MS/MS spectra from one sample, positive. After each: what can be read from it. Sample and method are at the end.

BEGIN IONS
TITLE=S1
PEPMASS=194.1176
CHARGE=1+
120.0446 999 C7H6NO+
194.1178 370 precursor
135.0442 199 C8H7O2+
58.0657 86 C3H8N+
70.0655 73 C4H8N+
98.0602 72 C5H8NO+
89.0599 51
176.0710 50
121.0285 46 C7H5O2+
121.0478 41
81.0336 40
178.0863 35
150.0549 31
110.0601 29
177.1020 28
149.0712 28
59.0496 27
134.0600 26
END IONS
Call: The ion is C11H16NO2+. Observed at 0.7 min.
Possible structures for C11H15NO2 [M+H]+ (probability): Butyl anthranilate, CCCCOC(=O)c1ccccc1N 0.36; Isobutyl anthranilate, CC(C)COC(=O)c1ccccc1N 0.08; not listed 0.56

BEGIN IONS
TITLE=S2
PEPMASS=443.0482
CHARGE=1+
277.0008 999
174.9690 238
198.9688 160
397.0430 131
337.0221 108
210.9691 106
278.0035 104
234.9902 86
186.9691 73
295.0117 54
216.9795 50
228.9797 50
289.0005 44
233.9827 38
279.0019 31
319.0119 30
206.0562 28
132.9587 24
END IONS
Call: No annotation. Observed at 0.4 min.

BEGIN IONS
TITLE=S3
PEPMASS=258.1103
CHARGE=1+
104.1071 999 C5H14NO+
258.1104 198 precursor
124.9999 105 C2H6O4P+
74.0967 96
86.0966 71 C5H12N+
105.1105 69
184.0736 64 C5H15NO4P+
60.0813 29 C3H10N+
END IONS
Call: Putatively Glycero-3-phosphocholine (C8H21NO6P, [M]+): C[N+](C)(C)CCOP(=O)(O)OCC(O)CO. Observed at 0.7 min.

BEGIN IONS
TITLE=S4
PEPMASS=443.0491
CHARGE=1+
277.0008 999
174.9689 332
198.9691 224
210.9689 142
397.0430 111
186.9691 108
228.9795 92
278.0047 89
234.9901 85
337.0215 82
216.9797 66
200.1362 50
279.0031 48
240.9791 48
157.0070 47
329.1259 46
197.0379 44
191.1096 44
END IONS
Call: No annotation. Observed at 0.8 min.

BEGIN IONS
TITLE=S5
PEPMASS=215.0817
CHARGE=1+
81.0337 999 C5H5O+
80.0497 613 C5H6N+
215.0817 430 precursor
188.0706 172 C11H10NO2+
155.0704 155
173.0811 134
175.0868 133
95.0856 119
187.0869 96 C11H11N2O+
91.8909 92
199.0867 91
111.0440 85 C6H7O2+
108.0444 80 C6H6NO+
189.1020 69
81.0702 63
138.0550 62 C7H8NO2+
169.0759 61 C11H9N2+
84.9595 50
END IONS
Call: The ion is C12H11N2O2+. Observed at 0.8 min.

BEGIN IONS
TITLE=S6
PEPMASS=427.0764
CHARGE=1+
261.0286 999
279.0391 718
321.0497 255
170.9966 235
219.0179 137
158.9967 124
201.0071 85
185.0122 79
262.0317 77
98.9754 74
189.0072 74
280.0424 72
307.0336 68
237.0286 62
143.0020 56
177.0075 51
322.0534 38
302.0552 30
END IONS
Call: Not annotated. Observed at 0.4 min.

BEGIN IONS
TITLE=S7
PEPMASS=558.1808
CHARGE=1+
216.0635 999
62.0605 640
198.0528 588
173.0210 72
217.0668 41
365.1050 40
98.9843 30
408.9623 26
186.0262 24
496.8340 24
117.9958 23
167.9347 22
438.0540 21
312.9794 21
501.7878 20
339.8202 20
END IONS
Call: Unassigned. Observed at 0.3 min.

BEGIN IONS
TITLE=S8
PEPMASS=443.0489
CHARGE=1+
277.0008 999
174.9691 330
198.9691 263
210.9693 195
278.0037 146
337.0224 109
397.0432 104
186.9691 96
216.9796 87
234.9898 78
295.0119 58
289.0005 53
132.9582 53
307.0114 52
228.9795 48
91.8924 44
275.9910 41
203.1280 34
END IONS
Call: No annotation. Observed at 0.6 min.

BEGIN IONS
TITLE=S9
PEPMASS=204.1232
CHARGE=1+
85.0286 999 C4H5O2+
204.1231 449 precursor
81.0338 287 C5H5O+
126.0550 264 C6H8NO2+
187.0868 188
84.0446 146 C4H6NO+
145.0497 113 C6H9O4+
169.0862 111 C9H13O3+
60.0813 110 C3H10N+
138.0552 109 C7H8NO2+
123.0805 108 C8H11O+
110.0602 106 C6H8NO+
97.0285 95 C5H5O2+
176.0704 95
146.9821 94
188.0706 83
80.0497 81 C5H6N+
144.0656 78 C6H10NO3+
END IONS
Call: The ion is C9H18NO4+. Observed at 0.8 min.

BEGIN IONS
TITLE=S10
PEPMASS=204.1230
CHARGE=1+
85.0286 999 C4H5O2+
204.1232 331 precursor
126.0550 165 C6H8NO2+
84.0446 160 C4H6NO+
60.0813 152 C3H10N+
145.0499 117 C6H9O4+
129.1387 103
81.0337 95 C5H5O+
112.1122 87 C7H14N+
138.0552 77 C7H8NO2+
146.9819 73
97.0286 67 C5H5O2+
60.0449 53 C2H6NO+
144.0657 51 C6H10NO3+
187.0866 48
86.0320 47
123.0806 36
96.0444 36
END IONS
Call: The ion is C9H18NO4+. Observed at 0.5 min.

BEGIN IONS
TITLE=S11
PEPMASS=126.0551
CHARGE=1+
126.0550 999 precursor
108.0444 724 C6H6NO+
84.9598 280
109.0285 132 C6H5O2+
80.0497 97 C5H6N+
81.0337 88 C5H5O+
109.0478 52
107.0605 23
102.9703 23
98.0601 17
END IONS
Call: Ion C6H8NO2+, likely [M+H]+ of C6H7NO2; structure open. Class: Phenols. Observed at 0.2 min.
Possible structures for C6H7NO2 [M+H]+ (probability): 4-aminobenzene-1,3-diol, Nc1ccc(O)cc1O 0.06; 4-Aminocatechol, Nc1ccc(O)c(O)c1 0.06; 3-aminobenzene-1,2-diol, Nc1cccc(O)c1O 0.06; 2-aminobenzene-1,3-diol, Nc1c(O)cccc1O 0.05; aminohydroquinone, Nc1cc(O)ccc1O 0.04; not listed 0.73

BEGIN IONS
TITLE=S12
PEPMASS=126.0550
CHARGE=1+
126.0550 999 precursor
108.0445 673 C6H6NO+
84.9599 172
109.0285 140 C6H5O2+
81.0337 109 C5H5O+
80.0497 100 C5H6N+
109.0478 48
97.0285 34 C5H5O2+
69.0338 22
107.0604 21
102.9704 19
84.0446 18
98.0601 17
END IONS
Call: The ion is C6H8NO2+. Class: Phenols. Observed at 0.4 min.

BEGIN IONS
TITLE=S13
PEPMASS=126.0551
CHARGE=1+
126.0551 999 precursor
108.0445 653 C6H6NO+
84.9599 256
109.0285 129 C6H5O2+
80.0497 98 C5H6N+
81.0337 92 C5H5O+
109.0479 47
102.9703 31
107.0605 23
98.0601 17
84.0446 14
56.9653 14
END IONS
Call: Ion C6H8NO2+, likely [M+H]+ of C6H7NO2; structure open. Class: Phenols. Observed at 0.8 min.
Possible structures for C6H7NO2 [M+H]+ (probability): 4-aminobenzene-1,3-diol, Nc1ccc(O)cc1O 0.06; 4-Aminocatechol, Nc1ccc(O)c(O)c1 0.06; 3-aminobenzene-1,2-diol, Nc1cccc(O)c1O 0.06; 2-aminobenzene-1,3-diol, Nc1c(O)cccc1O 0.05; aminohydroquinone, Nc1cc(O)ccc1O 0.04; not listed 0.73

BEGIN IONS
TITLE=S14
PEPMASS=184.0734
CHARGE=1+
184.0735 999 precursor
86.0966 562 C5H12N+
124.9999 372 C2H6O4P+
60.0813 122 C3H10N+ protonated trimethylamine
87.0999 32
98.9843 17 H4O4P+
71.0733 16
104.1070 15 C5H14NO+ choline
97.0286 13
END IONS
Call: Putatively Phosphocholine (C5H15NO4P, [M]+): C[N+](C)(C)CCOP(=O)(O)O. Observed at 0.2 min.

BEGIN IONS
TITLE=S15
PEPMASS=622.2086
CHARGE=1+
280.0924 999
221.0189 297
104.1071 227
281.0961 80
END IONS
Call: No annotation. Observed at 0.5 min.

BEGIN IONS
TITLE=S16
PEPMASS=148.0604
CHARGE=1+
84.0446 999 C4H6NO+
130.0500 319 C5H8NO3+
102.0551 311 C4H8NO2+
148.0605 69 precursor
85.0479 48
85.0286 23 C4H5O2+
103.0543 22
END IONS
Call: C5H9NO4, seen as [M+H]+. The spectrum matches glutamic acid, NC(CCC(=O)O)C(=O)O (MSI level 2). Observed at 0.4 min.

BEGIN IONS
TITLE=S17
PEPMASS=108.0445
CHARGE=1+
108.0445 999 precursor
80.0498 669 C5H6N+
81.0337 389 C5H5O+
53.0392 222 C4H5+
82.0654 103
96.0445 91
68.0135 51 C3H2NO+
105.0034 42
55.0184 36 C3H3O+
67.0547 36
87.0043 36
68.0499 31
100.0245 30
86.9929 24
91.8905 21
81.0702 16
97.0077 15
END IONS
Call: The ion is C6H6NO+. Observed at 0.7 min.
Possible structures (probability): 3-amino-4-hydroxycyclohexa-2,5-dien-1-one, NC1=CC(=O)C=CC1O as [M+H-H2O]+ 0.18; Pyridine-3-carbaldehyde, O=Cc1cccnc1 as [M+H]+ 0.05; not listed 0.77

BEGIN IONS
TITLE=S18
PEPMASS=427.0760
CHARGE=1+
261.0285 999
279.0391 681
321.0499 372 C9H15FKN2O7+
170.9968 166 C4H5FKN2O2+
219.0176 115
262.0322 114
158.9969 93 C3H5FKN2O2+
307.0341 86 C8H13FKN2O7+
280.0426 74
237.0285 66 C5H11FKN2O5+
201.0070 57
143.0016 52
98.9755 51
189.0070 44
427.0758 42 precursor
185.0125 41 C5H7FKN2O2+
322.0538 37
203.1280 35
END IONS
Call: Ion C12H21FKN2O11+; neutral C12H21FN2O11, RDBE 3; structure open. Observed at 0.6 min.

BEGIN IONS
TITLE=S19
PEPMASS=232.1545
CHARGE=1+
85.0286 999 C4H5O2+
232.1547 488 precursor
173.0809 235 C8H13O4+
60.0813 139 C3H10N+
217.1073 129
215.0827 107
81.0338 74 C5H5O+
86.0320 43
138.0551 40
216.0654 39
155.0706 31
175.0871 29
188.0708 26
208.9552 24
111.0440 24
71.0496 23
165.0825 23
187.0869 22
END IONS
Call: Fragments are those of a acylcarnitine. Mass fits CAR 4:0, C11H21NO4, as [M+H]+. Branching and the place of the chain on the backbone are not determined. Observed at 0.7 min.

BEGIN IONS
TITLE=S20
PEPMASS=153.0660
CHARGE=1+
108.0445 999 C6H6NO+
126.0550 583 C6H8NO2+
125.0710 361 C6H9N2O+
80.0497 209 C5H6N+
136.0758 179
107.0605 134 C6H7N2+
153.0661 116 precursor
59.0735 110
58.0656 106
108.0808 102
81.0338 90 C5H5O+
135.0917 64
130.0169 63
96.0808 58
68.0499 56 C4H6N+
135.0552 51 C7H7N2O+
98.0603 44 C5H8NO+
83.0493 42 C5H7O+
END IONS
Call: The ion is C7H9N2O2+. Observed at 0.1 min.

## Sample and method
Species: Homo sapiens
Mass spectrometer: Q Exactive
Run details: material: human milk
MassIVE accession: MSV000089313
